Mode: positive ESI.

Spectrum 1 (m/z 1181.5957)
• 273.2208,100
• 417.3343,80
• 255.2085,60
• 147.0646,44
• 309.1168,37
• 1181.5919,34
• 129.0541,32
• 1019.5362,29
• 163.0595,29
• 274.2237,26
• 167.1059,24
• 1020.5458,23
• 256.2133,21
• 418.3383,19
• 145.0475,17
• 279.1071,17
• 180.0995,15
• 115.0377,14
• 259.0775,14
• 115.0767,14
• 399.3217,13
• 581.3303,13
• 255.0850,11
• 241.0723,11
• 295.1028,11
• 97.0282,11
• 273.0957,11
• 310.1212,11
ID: Ion formula C56H93O26+; adduct and structure open. Likely class: Steroids and steroid derivatives. Estimated probability 0.99. RT = 5.5 min.
Peaks:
97.0282 C5H5O2+
115.0377 C5H7O3+
129.0541 C6H9O3+
147.0646 C6H11O4+
163.0595 C6H11O5+
167.1059 C10H15O2+
255.0850 C12H15O6+
255.2085 C19H27+
273.0957 C12H17O7+
273.2208 C19H29O+
279.1071 C11H19O8+
295.1028 C11H19O9+
309.1168 C12H21O9+
417.3343 C27H45O3+
1019.5362 C50H83O21+
1020.5458 C50H84O21+•
1181.5919 C56H93O26+ (precursor)

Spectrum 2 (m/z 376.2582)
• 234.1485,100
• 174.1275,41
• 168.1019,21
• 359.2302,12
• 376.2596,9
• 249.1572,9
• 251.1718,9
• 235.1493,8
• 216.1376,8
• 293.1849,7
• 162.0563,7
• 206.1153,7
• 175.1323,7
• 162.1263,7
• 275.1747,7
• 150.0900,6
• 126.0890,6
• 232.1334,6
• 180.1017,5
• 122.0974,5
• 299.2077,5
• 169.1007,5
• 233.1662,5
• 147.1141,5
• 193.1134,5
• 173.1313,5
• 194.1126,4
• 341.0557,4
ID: C21H34N3O3+; most likely C21H33N3O3 as [M+H]+. No structure assigned. Estimated probability 0.77. RT = 4.7 min.
Peaks:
150.0900 C9H12NO+
162.1263 C11H16N+
168.1019 C9H14NO2+
169.1007 C13H13+
173.1313 C13H17+
174.1275 C12H16N+
180.1017 C10H14NO2+
216.1376 C14H18NO+
232.1334 C14H18NO2+
234.1485 C14H20NO2+
275.1747 C16H23N2O2+
293.1849 C16H25N2O3+
359.2302 C21H31N2O3+
376.2596 C21H34N3O3+ (precursor)

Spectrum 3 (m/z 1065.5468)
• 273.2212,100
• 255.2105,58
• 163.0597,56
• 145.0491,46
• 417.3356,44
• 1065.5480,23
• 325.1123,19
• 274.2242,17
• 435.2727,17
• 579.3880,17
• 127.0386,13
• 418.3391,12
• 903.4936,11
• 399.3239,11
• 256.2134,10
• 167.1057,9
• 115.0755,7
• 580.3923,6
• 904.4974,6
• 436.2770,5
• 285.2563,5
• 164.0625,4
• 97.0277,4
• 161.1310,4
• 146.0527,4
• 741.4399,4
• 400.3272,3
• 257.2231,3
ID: Ion formula C51H85O23+; adduct and structure open. Estimated probability 1.00. RT = 5.3 min.
Peaks:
97.0277 C5H5O2+
115.0755 C6H11O2+
127.0386 C6H7O3+
145.0491 C6H9O4+
161.1310 C12H17+
163.0597 C6H11O5+
167.1057 C10H15O2+
255.2105 C19H27+
273.2212 C19H29O+
285.2563 C21H33+
325.1123 C12H21O10+
399.3239 C27H43O2+
417.3356 C27H45O3+
435.2727 C25H39O6+
903.4936 C45H75O18+
1065.5480 C51H85O23+ (precursor)

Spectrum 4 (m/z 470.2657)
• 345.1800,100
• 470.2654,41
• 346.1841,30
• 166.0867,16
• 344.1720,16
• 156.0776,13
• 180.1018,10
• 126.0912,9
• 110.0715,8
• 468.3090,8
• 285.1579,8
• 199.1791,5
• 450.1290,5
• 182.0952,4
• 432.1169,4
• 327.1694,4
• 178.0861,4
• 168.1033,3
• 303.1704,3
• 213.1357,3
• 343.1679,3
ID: Unknown. RT = 5.0 min

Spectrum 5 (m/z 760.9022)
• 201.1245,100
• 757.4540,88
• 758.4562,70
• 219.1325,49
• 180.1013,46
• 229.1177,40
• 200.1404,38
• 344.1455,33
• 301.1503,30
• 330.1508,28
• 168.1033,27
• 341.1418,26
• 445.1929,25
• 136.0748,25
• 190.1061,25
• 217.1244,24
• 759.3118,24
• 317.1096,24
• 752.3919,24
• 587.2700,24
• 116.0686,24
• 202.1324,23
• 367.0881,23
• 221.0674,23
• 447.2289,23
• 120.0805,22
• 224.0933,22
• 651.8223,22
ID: No confident match or formula. RT = 4.8 min

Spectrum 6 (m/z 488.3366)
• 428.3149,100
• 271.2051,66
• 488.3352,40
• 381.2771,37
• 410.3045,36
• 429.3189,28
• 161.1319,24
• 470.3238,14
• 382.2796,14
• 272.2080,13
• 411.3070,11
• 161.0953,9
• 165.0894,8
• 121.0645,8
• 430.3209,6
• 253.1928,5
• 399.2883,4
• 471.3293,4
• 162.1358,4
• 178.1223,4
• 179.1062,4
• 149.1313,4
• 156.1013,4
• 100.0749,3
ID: C29H46NO5+; most likely C29H45NO5 as [M+H]+. No structure assigned. Likely class: Steroids and steroid derivatives. Estimated probability 0.97. RT = 6.5 min.
Peaks:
121.0645 C8H9O+
161.0953 C11H13O+
161.1319 C12H17+
271.2051 C19H27O+
381.2771 C26H37O2+
399.2883 C26H39O3+
410.3045 C27H40NO2+
428.3149 C27H42NO3+
470.3238 C29H44NO4+
488.3352 C29H46NO5+ (precursor)

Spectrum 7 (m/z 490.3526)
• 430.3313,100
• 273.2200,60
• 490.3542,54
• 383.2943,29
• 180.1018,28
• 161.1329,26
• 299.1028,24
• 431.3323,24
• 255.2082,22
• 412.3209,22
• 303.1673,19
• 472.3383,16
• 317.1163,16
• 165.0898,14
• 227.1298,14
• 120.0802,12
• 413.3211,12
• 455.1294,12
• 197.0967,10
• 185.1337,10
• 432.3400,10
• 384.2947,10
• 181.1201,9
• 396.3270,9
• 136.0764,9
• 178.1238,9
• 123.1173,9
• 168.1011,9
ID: Ion formula C29H48NO5+; adduct and structure open. Likely class: Steroids and steroid derivatives. Estimated probability 0.94. RT = 4.8 min.
Chance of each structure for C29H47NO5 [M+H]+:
9% CC(=O)OC1CC2C3CCC4C(=O)C(O)CCC4(C)C3CCC2(C)C1C(C)C1NCC(C)CC1O
4% CC(=O)OC1CC(CO)CNC12OC1CC3C4CCC5CC(O)CCC5(C)C4CCC3(C)C1C2C (in silico)
87% other
Peaks:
120.0802 C8H10N+
123.1173 C9H15+
161.1329 C12H17+
165.0898 C10H13O2+
168.1011 C9H14NO2+
180.1018 C10H14NO2+
227.1298 C15H17NO+•
273.2200 C19H29O+
383.2943 C26H39O2+
412.3209 C27H42NO2+
430.3313 C27H44NO3+
472.3383 C29H46NO4+
490.3542 C29H48NO5+ (precursor)

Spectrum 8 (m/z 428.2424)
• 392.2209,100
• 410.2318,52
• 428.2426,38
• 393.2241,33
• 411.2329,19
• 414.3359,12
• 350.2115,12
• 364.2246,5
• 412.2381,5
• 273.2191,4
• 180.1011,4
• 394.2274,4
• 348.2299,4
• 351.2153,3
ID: Ion formula C25H34NO5+; adduct and structure open. Estimated probability 0.99. RT = 6.0 min.
Chance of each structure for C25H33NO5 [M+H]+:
18% Cytochalasin Z11, C=C1C(C)C2C(Cc3ccccc3)NC(=O)C2(O)C(C=CCC(C)C(=O)C(C)O)C1O
3% Cytochalasin Z15E, CC(=O)C(O)C(C)CC=CC1C2OC2(C)C(C)C2C(Cc3ccccc3)NC(=O)C12O
79% other
Peaks:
350.2115 C23H28NO2+
364.2246 C24H30NO2+
392.2209 C25H30NO3+
410.2318 C25H32NO4+
428.2426 C25H34NO5+ (precursor)

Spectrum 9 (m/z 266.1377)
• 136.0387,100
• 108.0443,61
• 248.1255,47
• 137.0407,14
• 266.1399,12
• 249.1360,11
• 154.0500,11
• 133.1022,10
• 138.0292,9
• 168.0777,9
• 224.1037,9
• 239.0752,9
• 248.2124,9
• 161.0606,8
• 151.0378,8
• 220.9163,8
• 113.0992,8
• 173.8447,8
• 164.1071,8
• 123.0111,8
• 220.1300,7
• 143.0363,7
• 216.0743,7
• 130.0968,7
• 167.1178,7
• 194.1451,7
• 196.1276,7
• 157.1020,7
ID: Ion formula C14H20NO4+; adduct and structure open. Likely class: Benzene and substituted derivatives. Estimated probability 0.97. RT = 6.7 min.
Peaks:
108.0443 C6H6NO+
136.0387 C7H6NO2+
151.0378 C8H7O3+
154.0500 C7H8NO3+
164.1071 C10H14NO+
249.1360 C14H19NO3+•
266.1399 C14H20NO4+ (precursor)

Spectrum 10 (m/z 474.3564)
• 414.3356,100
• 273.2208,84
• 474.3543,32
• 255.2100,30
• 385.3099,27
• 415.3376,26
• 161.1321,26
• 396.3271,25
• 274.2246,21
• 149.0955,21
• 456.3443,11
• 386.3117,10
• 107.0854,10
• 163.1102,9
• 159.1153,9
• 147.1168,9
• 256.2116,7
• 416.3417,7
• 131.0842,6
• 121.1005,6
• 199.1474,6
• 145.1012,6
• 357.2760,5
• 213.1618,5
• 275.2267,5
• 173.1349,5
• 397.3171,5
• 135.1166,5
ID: Ion formula C29H48NO4+; adduct and structure open. Likely class: Steroids and steroid derivatives. Estimated probability 0.99. RT = 6.7 min.
Peaks:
107.0854 C8H11+
121.1005 C9H13+
131.0842 C10H11+
135.1166 C10H15+
145.1012 C11H13+
147.1168 C11H15+
149.0955 C10H13O+
161.1321 C12H17+
163.1102 C11H15O+
199.1474 C15H19+
255.2100 C19H27+
273.2208 C19H29O+
357.2760 C24H37O2+
385.3099 C26H41O2+
414.3356 C27H44NO2+
456.3443 C29H46NO3+
474.3543 C29H48NO4+ (precursor)

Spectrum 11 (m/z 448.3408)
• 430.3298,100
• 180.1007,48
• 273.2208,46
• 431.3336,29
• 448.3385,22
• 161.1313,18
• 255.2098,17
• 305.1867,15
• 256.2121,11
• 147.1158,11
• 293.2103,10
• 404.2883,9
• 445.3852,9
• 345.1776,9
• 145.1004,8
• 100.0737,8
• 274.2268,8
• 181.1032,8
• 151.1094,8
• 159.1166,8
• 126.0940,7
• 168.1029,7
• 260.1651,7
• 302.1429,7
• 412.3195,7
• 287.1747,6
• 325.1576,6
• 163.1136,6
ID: Ion formula C27H46NO4+; adduct and structure open. Likely class: Steroids and steroid derivatives. Estimated probability 0.99. RT = 5.9 min.
Peaks:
145.1004 C11H13+
147.1158 C11H15+
159.1166 C12H15+
161.1313 C12H17+
180.1007 C10H14NO2+
255.2098 C19H27+
273.2208 C19H29O+
293.2103 C18H29O3+
412.3195 C27H42NO2+
430.3298 C27H44NO3+
448.3385 C27H46NO4+ (precursor)

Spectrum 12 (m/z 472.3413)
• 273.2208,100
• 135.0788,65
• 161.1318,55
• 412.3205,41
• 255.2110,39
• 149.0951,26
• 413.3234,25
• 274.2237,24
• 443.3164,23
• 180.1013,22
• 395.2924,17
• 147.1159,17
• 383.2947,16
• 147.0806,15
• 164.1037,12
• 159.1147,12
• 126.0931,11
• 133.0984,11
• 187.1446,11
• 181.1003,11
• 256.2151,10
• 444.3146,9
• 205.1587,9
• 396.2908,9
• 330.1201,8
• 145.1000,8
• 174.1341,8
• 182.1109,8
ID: Ion formula C29H46NO4+; adduct and structure open. Estimated probability 0.95. RT = 5.9 min.
Peaks:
145.1000 C11H13+
147.0806 C10H11O+
147.1159 C11H15+
149.0951 C10H13O+
161.1318 C12H17+
180.1013 C10H14NO2+
181.1003 C14H13+
205.1587 C14H21O+
255.2110 C19H27+
273.2208 C19H29O+
383.2947 C26H39O2+
395.2924 C27H39O2+
412.3205 C27H42NO2+
443.3164 C28H43O4+

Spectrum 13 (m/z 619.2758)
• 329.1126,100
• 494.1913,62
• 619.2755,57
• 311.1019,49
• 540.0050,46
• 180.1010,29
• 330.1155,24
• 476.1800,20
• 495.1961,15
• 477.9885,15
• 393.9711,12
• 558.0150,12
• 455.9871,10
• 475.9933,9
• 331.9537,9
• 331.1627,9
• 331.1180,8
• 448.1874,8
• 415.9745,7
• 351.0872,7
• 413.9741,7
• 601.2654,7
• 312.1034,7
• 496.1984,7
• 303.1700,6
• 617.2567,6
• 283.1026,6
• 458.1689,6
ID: C33H39N4O8+; most likely C33H38N4O8 as [M+H]+. No structure assigned. Likely class: Tetrapyrroles and derivatives. Estimated probability 0.91. RT = 5.7 min.
Peaks:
180.1010 C10H14NO2+
283.1026 C11H15N4O5+
303.1700 C17H23N2O3+
311.1019 C17H15N2O4+
329.1126 C17H17N2O5+
331.1627 C18H23N2O4+
458.1689 C26H24N3O5+
476.1800 C26H26N3O6+
494.1913 C26H28N3O7+
601.2654 C33H37N4O7+
619.2755 C33H39N4O8+ (precursor)

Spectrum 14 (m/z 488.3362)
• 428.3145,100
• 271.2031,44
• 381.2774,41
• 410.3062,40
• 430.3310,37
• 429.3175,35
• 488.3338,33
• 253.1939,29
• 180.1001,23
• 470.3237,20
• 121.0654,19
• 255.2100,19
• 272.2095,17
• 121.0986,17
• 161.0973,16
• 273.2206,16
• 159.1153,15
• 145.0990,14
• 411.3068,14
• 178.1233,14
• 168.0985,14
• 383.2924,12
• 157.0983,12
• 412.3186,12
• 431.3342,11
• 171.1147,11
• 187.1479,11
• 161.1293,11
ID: C29H46NO5+; most likely C29H45NO5 as [M+H]+. No structure assigned. Likely class: Steroids and steroid derivatives. Estimated probability 0.91. RT = 6.0 min.
Peaks:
121.0654 C8H9O+
159.1153 C12H15+
187.1479 C14H19+
253.1939 C19H25+
255.2100 C19H27+
273.2206 C19H29O+
381.2774 C26H37O2+
383.2924 C26H39O2+
410.3062 C27H40NO2+
412.3186 C27H42NO2+
428.3145 C27H42NO3+
430.3310 C27H44NO3+
470.3237 C29H44NO4+
488.3338 C29H46NO5+ (precursor)

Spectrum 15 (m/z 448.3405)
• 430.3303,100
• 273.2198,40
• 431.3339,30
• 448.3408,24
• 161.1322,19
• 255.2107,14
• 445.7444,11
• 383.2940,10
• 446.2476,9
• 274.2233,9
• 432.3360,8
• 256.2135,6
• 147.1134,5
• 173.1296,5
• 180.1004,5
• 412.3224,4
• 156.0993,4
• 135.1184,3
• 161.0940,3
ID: Ion formula C27H46NO4+; adduct and structure open. Estimated probability 1.00. RT = 5.2 min.
Peaks:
161.1322 C12H17+
180.1004 C10H14NO2+
255.2107 C19H27+
273.2198 C19H29O+
383.2940 C26H39O2+
430.3303 C27H44NO3+
448.3408 C27H46NO4+ (precursor)

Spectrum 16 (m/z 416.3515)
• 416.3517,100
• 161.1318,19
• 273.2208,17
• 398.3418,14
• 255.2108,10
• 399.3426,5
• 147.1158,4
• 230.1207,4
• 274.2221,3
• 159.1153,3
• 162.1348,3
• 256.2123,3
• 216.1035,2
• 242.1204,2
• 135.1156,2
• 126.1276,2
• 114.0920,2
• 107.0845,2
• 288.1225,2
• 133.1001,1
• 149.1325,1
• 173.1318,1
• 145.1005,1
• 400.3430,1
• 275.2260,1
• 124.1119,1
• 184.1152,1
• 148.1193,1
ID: [M+H]+ of C27H45NO2. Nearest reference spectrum Tomatidine, CC12CCC3C(CCC4CC(O)CCC43C)C1CC1OC3(CCC(C)CN3)C(C)C12; the fit is partial, so an isomer is as likely. Compound class: Lipids and lipid-like molecules > Steroids and steroid derivatives. RT = 6.8 min.
Peaks:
107.0845 C8H11+
124.1119 C8H14N+
126.1276 C8H16N+
135.1156 C10H15+
145.1005 C11H13+
147.1158 C11H15+
159.1153 C12H15+
161.1318 C12H17+
255.2108 C19H27+
273.2208 C19H29O+
398.3418 C27H44NO+
416.3517 C27H46NO2+ (precursor)

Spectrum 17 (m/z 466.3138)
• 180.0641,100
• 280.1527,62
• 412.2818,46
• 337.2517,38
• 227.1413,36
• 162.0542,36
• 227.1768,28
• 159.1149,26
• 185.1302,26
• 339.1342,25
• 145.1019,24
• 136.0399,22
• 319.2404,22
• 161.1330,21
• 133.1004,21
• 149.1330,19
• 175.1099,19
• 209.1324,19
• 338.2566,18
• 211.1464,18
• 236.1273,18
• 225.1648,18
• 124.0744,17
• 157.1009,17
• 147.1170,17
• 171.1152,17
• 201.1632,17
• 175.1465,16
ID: Ion formula C26H44NO6+; adduct and structure open. Likely class: Steroids and steroid derivatives. Estimated probability 0.93. RT = 6.5 min.
Peaks:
133.1004 C10H13+
147.1170 C11H15+
157.1009 C12H13+
162.0542 C9H8NO2+
180.0641 C9H10NO3+
201.1632 C15H21+
209.1324 C16H17+
211.1464 C16H19+
227.1413 C16H19O+
236.1273 C13H18NO3+
280.1527 C15H22NO4+
319.2404 C24H31+
337.2517 C24H33O+
412.2818 C26H38NO3+

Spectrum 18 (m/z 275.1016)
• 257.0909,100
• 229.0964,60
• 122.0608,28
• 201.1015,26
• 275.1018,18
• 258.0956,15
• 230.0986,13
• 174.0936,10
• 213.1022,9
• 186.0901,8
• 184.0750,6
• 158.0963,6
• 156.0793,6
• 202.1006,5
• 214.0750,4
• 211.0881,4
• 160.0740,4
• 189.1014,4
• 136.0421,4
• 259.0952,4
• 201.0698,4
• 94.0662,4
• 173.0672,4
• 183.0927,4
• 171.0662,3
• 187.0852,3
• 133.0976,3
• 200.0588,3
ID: C14H15N2O4+; most likely C14H14N2O4 as [M+H]+. No structure assigned. Likely class: Pyridines and derivatives. Estimated probability 0.93. RT = 5.5 min.
Peaks:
156.0793 C11H10N+
158.0963 C11H12N+
184.0750 C12H10NO+
186.0901 C12H12NO+
201.1015 C12H13N2O+
213.1022 C13H13N2O+
229.0964 C13H13N2O2+
257.0909 C14H13N2O3+
275.1018 C14H15N2O4+ (precursor)

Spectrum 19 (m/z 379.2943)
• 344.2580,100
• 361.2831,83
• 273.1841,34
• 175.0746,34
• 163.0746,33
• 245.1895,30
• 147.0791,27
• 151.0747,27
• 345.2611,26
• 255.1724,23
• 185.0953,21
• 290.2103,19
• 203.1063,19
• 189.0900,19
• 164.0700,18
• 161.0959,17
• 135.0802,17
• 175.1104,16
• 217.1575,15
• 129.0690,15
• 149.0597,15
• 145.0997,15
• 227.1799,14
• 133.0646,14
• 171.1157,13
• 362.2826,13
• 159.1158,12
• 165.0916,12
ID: Best ion formula, uncertain: C22H39N2O3+. Estimated probability 0.54. RT = 6.4 min.
Peaks:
129.0690 C10H9+
133.0646 C9H9O+
135.0802 C9H11O+
145.0997 C11H13+
147.0791 C10H11O+
149.0597 C9H9O2+
151.0747 C9H11O2+
159.1158 C12H15+
161.0959 C11H13O+
163.0746 C10H11O2+
164.0700 C9H10NO2+
171.1157 C13H15+
175.0746 C11H11O2+
175.1104 C12H15O+
185.0953 C13H13O+
189.0900 C12H13O2+
203.1063 C13H15O2+
217.1575 C15H21O+
245.1895 C17H25O+
290.2103 C18H28NO2+
344.2580 C22H34NO2+
361.2831 C22H37N2O2+

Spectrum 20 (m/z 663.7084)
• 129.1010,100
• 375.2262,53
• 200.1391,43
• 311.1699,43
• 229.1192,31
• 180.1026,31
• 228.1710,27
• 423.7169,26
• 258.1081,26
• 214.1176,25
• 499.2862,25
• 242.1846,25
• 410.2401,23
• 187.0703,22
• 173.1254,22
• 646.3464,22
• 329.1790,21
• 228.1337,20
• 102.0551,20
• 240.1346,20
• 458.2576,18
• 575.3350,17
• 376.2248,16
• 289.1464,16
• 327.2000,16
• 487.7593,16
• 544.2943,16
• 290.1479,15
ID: No confident match or formula. RT = 6.2 min

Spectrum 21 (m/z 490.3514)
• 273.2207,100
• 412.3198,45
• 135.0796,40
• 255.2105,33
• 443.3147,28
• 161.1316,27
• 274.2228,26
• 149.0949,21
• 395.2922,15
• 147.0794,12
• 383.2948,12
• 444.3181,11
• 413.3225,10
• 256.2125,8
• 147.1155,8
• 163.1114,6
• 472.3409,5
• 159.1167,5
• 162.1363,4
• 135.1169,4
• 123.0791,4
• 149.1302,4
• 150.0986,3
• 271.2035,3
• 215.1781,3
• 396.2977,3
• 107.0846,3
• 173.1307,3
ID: Ion formula C29H48NO5+; adduct and structure open. Estimated probability 0.97. RT = 5.9 min.
Peaks:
123.0791 C8H11O+
135.0796 C9H11O+
135.1169 C10H15+
147.0794 C10H11O+
147.1155 C11H15+
149.0949 C10H13O+
159.1167 C12H15+
161.1316 C12H17+
163.1114 C11H15O+
255.2105 C19H27+
273.2207 C19H29O+
383.2948 C26H39O2+
395.2922 C27H39O2+
412.3198 C27H42NO2+
443.3147 C28H43O4+
472.3409 C29H46NO4+

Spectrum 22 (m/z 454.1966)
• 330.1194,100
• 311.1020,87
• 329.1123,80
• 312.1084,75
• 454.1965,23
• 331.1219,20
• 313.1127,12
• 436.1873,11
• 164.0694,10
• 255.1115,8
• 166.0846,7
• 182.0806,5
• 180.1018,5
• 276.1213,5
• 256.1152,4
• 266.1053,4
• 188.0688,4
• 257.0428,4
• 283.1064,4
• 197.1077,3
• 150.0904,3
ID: No confident match or formula. RT = 4.7 min

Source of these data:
The study covers: Homo sapiens, Rattus norvegicus
Acquired on: maXis
Preparation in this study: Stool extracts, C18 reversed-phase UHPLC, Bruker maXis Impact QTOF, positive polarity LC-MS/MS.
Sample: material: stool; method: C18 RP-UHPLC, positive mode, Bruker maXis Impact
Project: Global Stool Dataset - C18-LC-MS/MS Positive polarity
Keywords: Stool
Accession: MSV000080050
